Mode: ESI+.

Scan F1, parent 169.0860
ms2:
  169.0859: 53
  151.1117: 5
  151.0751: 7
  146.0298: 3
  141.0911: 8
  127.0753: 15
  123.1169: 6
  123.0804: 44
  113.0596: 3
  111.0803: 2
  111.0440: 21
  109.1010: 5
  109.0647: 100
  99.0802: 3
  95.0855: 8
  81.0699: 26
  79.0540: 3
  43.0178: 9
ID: C9H13O3+; most likely C9H12O3 as [M+H]+. No structure assigned. (p = 0.80). Eluted at 572 s.
Possible structures for C9H12O3 [M+H]+ (probability): 3,5-dimethyl-5-(2-oxopropyl)furan-2-one, CC(=O)CC1(C)C=C(C)C(=O)O1: 8% | 3-methyl-2-(3-oxobutyl)-2H-furan-5-one, CC(=O)CCC1OC(=O)C=C1C: 8% | CC(=O)CC1(C)OC(C)=CC1=O (in silico): 4% | something else: 80%

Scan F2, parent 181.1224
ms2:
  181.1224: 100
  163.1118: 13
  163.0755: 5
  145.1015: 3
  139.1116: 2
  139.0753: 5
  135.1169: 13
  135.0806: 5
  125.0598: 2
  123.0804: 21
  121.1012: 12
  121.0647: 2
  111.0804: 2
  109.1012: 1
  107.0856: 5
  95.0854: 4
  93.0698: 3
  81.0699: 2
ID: The ion is C11H17O2+. (p = 1.00). Eluted at 574 s.

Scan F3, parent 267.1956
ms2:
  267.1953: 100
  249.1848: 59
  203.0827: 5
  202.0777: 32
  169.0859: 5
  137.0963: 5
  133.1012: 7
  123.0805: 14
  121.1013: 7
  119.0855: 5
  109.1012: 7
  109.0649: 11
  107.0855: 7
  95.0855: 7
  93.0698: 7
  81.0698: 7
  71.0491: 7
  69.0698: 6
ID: The ion is C16H27O3+. (p = 1.00). Eluted at 576 s.
Possible structures for C16H26O3 [M+H]+ (probability): COC(=O)C=C(C)CCC=C(C)CCC1OC1(C)C: 8% | something else: 92%

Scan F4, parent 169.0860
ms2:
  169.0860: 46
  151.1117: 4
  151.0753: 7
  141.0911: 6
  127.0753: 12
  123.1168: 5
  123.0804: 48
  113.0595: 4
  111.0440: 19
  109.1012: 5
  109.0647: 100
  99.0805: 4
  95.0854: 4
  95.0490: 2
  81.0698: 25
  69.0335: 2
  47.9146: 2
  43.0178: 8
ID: C9H13O3+; most likely C9H12O3 as [M+H]+. No structure assigned. (p = 0.83). Eluted at 578 s.
Possible structures for C9H12O3 [M+H]+ (probability): 3-methyl-2-(3-oxobutyl)-2H-furan-5-one, CC(=O)CCC1OC(=O)C=C1C: 27% | 3,5-dimethyl-5-(2-oxopropyl)furan-2-one, CC(=O)CC1(C)C=C(C)C(=O)O1: 14% | CC(=O)CCC1=C(C)COC1=O (in silico): 5% | something else: 54%

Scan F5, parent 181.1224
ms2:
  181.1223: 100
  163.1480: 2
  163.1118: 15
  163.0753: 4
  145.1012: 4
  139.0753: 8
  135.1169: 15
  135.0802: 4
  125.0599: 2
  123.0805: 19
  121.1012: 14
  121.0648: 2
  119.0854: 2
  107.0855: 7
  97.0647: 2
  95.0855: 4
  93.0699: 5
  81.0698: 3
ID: The ion is C11H17O2+. (p = 1.00). Eluted at 580 s.

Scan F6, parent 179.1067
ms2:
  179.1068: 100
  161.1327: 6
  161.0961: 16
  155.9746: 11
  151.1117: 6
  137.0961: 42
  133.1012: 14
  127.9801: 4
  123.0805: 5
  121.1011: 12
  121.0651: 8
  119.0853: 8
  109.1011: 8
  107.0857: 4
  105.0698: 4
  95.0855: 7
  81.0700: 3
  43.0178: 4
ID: The ion is C11H15O2+. Class: Organooxygen compounds. (p = 1.00). Eluted at 580 s.

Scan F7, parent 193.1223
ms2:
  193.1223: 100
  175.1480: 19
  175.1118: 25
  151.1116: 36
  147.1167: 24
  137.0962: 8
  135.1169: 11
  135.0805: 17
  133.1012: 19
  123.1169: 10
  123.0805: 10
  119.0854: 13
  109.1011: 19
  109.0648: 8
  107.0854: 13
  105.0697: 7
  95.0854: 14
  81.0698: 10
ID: The ion is C12H17O2+. (p = 1.00). Eluted at 581 s.

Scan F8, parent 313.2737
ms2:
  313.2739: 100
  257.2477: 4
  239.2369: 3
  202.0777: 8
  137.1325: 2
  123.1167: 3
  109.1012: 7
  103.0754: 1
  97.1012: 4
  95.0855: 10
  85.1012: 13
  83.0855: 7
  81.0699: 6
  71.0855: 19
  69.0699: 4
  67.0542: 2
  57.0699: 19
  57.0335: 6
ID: The ion is C19H37O3+. Class: Glycerolipids. (p = 1.00). Eluted at 584 s.

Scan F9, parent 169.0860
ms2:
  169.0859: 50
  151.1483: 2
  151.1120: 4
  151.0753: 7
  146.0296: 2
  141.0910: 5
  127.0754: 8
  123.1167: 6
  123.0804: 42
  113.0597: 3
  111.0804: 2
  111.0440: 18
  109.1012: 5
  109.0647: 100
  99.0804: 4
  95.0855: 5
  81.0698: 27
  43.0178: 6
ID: The ion is C9H13O3+. (p = 1.00). Eluted at 584 s.

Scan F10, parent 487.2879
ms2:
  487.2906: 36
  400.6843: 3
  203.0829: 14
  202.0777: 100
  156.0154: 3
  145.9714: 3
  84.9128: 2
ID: No annotation. Eluted at 586 s.

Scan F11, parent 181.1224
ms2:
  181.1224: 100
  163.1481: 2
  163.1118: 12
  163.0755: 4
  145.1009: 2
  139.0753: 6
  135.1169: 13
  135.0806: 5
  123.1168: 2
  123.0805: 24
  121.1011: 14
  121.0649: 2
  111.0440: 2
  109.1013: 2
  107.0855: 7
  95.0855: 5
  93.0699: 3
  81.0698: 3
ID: The ion is C11H17O2+. (p = 1.00). Eluted at 586 s.

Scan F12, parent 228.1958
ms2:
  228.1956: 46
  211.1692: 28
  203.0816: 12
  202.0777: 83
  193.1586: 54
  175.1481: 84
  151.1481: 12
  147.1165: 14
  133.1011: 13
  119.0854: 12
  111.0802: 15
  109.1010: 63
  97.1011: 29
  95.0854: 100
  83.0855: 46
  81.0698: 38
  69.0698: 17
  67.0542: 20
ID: The ion is C13H26NO2+. (p = 1.00). Eluted at 588 s.

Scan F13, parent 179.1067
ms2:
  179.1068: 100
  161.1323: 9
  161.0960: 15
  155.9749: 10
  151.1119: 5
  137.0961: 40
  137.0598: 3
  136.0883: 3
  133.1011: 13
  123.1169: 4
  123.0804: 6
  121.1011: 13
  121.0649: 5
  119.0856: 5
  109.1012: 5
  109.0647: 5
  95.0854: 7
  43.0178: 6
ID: The ion is C11H15O2+. Class: Organooxygen compounds. (p = 1.00). Eluted at 588 s.

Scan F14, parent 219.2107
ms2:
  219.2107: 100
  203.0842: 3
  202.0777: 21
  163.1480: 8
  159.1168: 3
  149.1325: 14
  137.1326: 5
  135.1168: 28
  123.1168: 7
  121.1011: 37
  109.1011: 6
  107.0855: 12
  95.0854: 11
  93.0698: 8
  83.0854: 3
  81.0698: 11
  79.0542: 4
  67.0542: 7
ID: The ion is C16H27+. Possibly formed in the source. (p = 1.00). Eluted at 589 s.

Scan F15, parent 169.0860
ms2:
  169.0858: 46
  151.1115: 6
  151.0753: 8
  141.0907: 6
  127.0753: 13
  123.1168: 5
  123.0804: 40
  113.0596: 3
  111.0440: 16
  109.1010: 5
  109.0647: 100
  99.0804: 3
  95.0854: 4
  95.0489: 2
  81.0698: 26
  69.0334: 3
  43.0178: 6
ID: The ion is C9H13O3+. Possibly formed in the source. (p = 1.00). Eluted at 590 s.

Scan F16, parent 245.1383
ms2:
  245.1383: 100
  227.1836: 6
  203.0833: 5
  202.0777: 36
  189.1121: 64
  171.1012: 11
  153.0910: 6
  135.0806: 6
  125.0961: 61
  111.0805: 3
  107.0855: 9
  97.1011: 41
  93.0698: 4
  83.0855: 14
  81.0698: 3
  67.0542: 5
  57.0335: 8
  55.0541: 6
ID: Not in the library, but it fragments like Diethyl 2-methyl-3-oxosuccinate (CCOC(=O)C(=O)C(C)C(=O)OCC) offset by +42.0470 = +C3H6. 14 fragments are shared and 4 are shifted. Likely C12H20O5, observed as [M+H]+. Treat the relationship as a lead only. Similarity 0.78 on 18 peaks. Eluted at 591 s.

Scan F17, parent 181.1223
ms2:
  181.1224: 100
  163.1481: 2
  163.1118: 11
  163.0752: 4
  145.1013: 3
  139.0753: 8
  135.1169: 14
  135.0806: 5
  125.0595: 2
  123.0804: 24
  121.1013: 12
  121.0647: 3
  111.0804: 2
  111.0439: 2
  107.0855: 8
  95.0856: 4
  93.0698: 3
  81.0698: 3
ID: The ion is C11H17O2+. (p = 1.00). Eluted at 593 s.

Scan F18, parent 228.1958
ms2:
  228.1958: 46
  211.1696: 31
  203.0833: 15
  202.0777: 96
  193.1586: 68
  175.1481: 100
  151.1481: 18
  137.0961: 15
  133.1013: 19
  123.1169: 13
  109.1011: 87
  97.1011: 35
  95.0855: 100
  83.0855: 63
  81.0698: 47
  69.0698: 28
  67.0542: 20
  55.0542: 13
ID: The ion is C13H26NO2+. (p = 1.00). Eluted at 594 s.

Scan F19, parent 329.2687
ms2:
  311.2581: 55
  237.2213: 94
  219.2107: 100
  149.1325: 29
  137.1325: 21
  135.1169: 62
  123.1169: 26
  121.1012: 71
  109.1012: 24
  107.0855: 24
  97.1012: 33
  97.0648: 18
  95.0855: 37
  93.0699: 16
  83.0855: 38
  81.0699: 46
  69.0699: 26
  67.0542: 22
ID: The ion is C19H37O4+. Class: Glycerolipids. (p = 1.00). Eluted at 595 s.

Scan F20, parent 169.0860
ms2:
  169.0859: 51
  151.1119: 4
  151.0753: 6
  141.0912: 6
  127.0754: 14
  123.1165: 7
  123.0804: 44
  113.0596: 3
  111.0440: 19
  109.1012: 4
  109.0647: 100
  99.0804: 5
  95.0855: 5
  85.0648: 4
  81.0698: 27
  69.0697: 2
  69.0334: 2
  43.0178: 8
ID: The ion is C9H13O3+. (p = 1.00). Eluted at 596 s.

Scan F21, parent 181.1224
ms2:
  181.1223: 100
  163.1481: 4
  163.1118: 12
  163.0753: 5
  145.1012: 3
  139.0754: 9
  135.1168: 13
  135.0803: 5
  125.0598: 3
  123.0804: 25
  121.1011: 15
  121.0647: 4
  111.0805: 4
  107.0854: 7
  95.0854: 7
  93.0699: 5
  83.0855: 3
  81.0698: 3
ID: The ion is C11H17O2+. (p = 1.00). Eluted at 599 s.

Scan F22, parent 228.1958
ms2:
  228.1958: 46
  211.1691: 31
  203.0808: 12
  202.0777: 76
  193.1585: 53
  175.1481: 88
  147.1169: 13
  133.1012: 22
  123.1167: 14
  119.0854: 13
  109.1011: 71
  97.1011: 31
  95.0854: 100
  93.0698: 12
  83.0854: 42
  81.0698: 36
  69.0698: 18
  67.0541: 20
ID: The ion is C13H26NO2+. (p = 1.00). Eluted at 599 s.

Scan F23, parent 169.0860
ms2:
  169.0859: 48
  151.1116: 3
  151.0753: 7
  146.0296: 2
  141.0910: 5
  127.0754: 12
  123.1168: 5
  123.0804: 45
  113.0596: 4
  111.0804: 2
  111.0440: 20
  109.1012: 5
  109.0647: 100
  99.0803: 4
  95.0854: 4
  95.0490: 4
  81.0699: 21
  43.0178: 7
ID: C9H13O3+; most likely C9H12O3 as [M+H]+. No structure assigned. (p = 0.83). Eluted at 602 s.
Possible structures for C9H12O3 [M+H]+ (probability): 3-methyl-2-(3-oxobutyl)-2H-furan-5-one, CC(=O)CCC1OC(=O)C=C1C: 27% | 3,5-dimethyl-5-(2-oxopropyl)furan-2-one, CC(=O)CC1(C)C=C(C)C(=O)O1: 14% | CC(=O)CCC1=C(C)COC1=O (in silico): 5% | something else: 54%

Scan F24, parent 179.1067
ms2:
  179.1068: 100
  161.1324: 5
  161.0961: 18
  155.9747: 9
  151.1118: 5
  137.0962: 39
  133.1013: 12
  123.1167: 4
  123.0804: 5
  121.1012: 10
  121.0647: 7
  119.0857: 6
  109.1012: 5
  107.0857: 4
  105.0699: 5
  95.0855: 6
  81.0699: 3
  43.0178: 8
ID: The ion is C11H15O2+. (p = 1.00). Eluted at 603 s.

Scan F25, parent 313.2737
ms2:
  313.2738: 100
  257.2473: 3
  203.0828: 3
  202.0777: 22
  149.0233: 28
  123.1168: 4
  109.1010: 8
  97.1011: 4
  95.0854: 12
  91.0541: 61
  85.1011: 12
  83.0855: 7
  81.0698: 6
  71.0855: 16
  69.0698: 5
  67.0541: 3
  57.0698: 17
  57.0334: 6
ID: The ion is C19H37O3+. Possibly formed in the source. (p = 1.00). Eluted at 604 s.

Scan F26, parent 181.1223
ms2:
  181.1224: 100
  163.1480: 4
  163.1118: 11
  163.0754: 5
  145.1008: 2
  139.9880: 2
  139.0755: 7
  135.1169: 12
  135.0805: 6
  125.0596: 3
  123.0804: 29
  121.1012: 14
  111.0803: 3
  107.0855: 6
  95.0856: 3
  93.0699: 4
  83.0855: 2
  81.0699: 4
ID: The ion is C11H17O2+. (p = 1.00). Eluted at 605 s.

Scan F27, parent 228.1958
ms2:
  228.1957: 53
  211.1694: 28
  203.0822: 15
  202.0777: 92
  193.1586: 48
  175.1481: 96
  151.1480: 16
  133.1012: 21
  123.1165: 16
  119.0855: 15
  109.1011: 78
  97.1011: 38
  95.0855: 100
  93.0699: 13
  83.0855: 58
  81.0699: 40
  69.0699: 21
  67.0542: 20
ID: The ion is C13H26NO2+. (p = 1.00). Eluted at 605 s.

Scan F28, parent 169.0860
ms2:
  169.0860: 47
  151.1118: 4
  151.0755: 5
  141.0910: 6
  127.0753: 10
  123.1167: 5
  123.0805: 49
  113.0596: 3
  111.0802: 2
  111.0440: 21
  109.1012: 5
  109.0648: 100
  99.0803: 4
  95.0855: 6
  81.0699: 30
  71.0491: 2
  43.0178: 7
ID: C9H13O3+; most likely C9H12O3 as [M+H]+. No structure assigned. (p = 0.84). Eluted at 608 s.
Possible structures for C9H12O3 [M+H]+ (probability): 3-methyl-2-(3-oxobutyl)-2H-furan-5-one, CC(=O)CCC1OC(=O)C=C1C: 27% | 3,5-dimethyl-5-(2-oxopropyl)furan-2-one, CC(=O)CC1(C)C=C(C)C(=O)O1: 14% | CC(=O)CCC1=C(C)COC1=O (in silico): 5% | something else: 54%

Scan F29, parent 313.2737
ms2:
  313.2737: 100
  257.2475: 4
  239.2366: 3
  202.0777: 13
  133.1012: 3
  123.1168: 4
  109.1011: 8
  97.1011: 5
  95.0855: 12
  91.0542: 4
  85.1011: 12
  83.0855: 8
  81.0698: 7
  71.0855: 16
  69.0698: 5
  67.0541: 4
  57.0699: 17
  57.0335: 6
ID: The ion is C19H37O3+. Class: Glycerolipids. Possibly formed in the source. (p = 1.00). Eluted at 609 s.

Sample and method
Listed for the study as a whole: Synechococcus, environmental samples
Acquired on: Orbitrap Exploris 480
Material: algal extract only
Method: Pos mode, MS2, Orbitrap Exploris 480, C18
Study: DOM Interlab Ring Trial LCMS - Lab 26
Accession: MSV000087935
